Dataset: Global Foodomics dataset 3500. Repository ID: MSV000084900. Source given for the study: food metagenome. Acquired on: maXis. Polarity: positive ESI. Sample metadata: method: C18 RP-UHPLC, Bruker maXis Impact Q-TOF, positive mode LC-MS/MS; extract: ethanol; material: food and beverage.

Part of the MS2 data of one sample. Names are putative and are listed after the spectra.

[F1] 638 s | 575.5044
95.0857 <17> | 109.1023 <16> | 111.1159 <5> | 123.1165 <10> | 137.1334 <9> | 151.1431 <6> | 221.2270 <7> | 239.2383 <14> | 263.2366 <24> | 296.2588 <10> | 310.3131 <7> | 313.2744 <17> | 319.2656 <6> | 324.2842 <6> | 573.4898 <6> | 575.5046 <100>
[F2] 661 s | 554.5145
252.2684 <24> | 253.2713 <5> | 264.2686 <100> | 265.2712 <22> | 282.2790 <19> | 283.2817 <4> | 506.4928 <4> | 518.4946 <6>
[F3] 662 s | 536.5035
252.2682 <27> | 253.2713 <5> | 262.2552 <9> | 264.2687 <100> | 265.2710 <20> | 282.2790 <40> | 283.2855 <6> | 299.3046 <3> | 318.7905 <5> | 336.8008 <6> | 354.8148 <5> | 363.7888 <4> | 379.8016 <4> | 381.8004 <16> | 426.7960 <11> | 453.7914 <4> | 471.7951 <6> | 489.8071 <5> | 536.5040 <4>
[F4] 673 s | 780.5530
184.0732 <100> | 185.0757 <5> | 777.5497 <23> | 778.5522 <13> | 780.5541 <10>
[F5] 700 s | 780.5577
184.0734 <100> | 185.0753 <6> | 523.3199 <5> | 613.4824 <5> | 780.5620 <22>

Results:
F1 (575.5044): Ion formula C37H67O4+; adduct and structure open.
Fragment ions: 575.5046: C37H67O4+ precursor; 313.2744: C19H37O3+; 263.2366: C18H31O+; 221.2270: C16H29+; 123.1165: C9H15+; 111.1159: C8H15+; 95.0857: C7H11+
F2 (554.5145): Ion C34H68NO4+, likely [M+H]+ of C34H67NO4; structure open. Likely class: Sphingolipids.
Fragment ions: 518.4946: C34H64NO2+; 282.2790: C18H36NO+; 264.2686: C18H34N+; 252.2684: C17H34N+
F3 (536.5035): Head-group and chain ions give ceramide: Cer 18:1;O2/16:1, C34H65NO3, [M+H]+.
Fragment ions: 536.5040: C34H66NO3+ precursor; 282.2790: C18H36NO+; 264.2687: C18H34N+; 252.2682: C17H34N+
F4 (780.5530): phosphatidylcholine; PC 36:5; C44H78NO8P; [M+H]+.
Fragment ions: 184.0732: C5H15NO4P+
F5 (780.5577): Lipid: PC 36:5 (C44H78NO8P, [M+H]+).
Fragment ions: 780.5620: C44H79NO8P+ precursor; 523.3199: C29H48O6P+; 184.0734: C5H15NO4P+
